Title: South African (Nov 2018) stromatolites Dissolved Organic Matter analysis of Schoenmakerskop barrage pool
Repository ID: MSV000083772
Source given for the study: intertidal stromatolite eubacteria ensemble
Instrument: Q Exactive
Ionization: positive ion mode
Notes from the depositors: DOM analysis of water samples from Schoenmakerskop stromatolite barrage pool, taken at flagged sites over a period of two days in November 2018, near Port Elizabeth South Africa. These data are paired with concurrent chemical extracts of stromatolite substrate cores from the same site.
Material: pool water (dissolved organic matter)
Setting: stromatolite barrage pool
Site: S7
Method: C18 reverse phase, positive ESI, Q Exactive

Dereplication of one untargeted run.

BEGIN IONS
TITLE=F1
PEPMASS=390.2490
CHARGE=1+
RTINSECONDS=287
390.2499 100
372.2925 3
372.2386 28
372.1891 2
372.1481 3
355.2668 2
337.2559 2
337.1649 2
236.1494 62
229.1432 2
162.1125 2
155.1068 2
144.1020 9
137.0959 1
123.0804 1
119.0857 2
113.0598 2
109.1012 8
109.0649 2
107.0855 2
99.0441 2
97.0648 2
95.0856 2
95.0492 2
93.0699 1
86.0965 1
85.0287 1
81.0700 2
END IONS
Tentative composition C19H36NO7+. Confidence 0.59.
Peaks:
  390.2499 precursor
  372.2386 C19H34NO6+
  236.1494 C10H22NO5+
  144.1020 C7H14NO2+
  109.1012 C8H13+

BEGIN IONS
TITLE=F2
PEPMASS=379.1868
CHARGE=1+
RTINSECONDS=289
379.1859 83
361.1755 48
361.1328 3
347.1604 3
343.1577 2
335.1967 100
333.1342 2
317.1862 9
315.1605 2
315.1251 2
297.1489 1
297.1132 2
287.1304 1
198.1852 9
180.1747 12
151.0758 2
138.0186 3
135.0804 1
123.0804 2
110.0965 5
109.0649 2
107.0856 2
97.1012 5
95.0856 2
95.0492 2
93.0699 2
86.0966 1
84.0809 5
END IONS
Tentative composition C19H27N2O6+. Confidence 0.53.
Peaks:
  379.1859 precursor
  361.1755 C19H25N2O5+
  335.1967 C18H27N2O4+
  317.1862 C18H25N2O3+
  180.1747 C12H22N+
  110.0965 C7H12N+
  97.1012 C7H13+
  84.0809 C5H10N+

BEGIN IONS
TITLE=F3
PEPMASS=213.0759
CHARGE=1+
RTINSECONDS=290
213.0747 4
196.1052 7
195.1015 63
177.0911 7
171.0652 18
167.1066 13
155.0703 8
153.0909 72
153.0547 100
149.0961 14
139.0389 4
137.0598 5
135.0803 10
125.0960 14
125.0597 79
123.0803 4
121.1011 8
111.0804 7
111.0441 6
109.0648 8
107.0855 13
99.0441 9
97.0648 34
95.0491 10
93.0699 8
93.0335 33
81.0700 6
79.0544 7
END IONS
The ion is C10H13O5+. Confidence 0.99.
Peaks:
  213.0747 precursor
  171.0652 C8H11O4+
  155.0703 C8H11O3+
  153.0547 C8H9O3+
  139.0389 C7H7O3+
  137.0598 C8H9O2+
  135.0803 C9H11O+
  125.0960 C8H13O+
  125.0597 C7H9O2+
  111.0804 C7H11O+
  111.0441 C6H7O2+
  109.0648 C7H9O+
  107.0855 C8H11+
  99.0441 C5H7O2+
  97.0648 C6H9O+
  95.0491 C6H7O+
  93.0699 C7H9+
  93.0335 C6H5O+
  81.0700 C6H9+
  79.0544 C6H7+

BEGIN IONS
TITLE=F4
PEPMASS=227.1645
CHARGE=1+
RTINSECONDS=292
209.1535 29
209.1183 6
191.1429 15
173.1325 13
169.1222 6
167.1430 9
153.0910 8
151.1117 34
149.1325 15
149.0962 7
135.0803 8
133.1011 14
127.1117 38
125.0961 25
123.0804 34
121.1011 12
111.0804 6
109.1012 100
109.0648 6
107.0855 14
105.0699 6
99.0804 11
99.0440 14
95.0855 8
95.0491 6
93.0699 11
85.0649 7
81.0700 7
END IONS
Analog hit: 7-methylidene-10-oxo-4-propan-2-ylundec-5-enoic acid | C=C(C=CC(CCC(=O)O)C(C)C)CCC(C)=O | [M+H]+ | delta -26.0157 | -C2H2. 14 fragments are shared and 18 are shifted. Formula C13H22O3, [M+H]+. Treat the relationship as a lead only.
Peaks:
  209.1535 C13H21O2+
  191.1429 C13H19O+
  173.1325 C13H17+
  169.1222 C10H17O2+
  167.1430 C11H19O+
  153.0910 C9H13O2+
  151.1117 C10H15O+
  149.1325 C11H17+
  149.0962 C10H13O+
  127.1117 C8H15O+
  111.0804 C7H11O+
  109.1012 C8H13+
  109.0648 C7H9O+
  107.0855 C8H11+
  105.0699 C8H9+
  99.0440 C5H7O2+
  95.0855 C7H11+
  95.0491 C6H7O+
  93.0699 C7H9+
  85.0649 C5H9O+
  81.0700 C6H9+

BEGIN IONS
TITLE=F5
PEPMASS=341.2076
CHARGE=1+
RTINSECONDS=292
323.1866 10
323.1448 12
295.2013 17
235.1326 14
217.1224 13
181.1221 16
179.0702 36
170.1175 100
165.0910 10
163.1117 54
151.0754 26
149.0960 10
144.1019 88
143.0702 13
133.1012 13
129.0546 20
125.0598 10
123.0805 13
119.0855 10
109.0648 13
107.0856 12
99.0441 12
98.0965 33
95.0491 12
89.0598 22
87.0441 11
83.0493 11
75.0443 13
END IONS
Unknown.
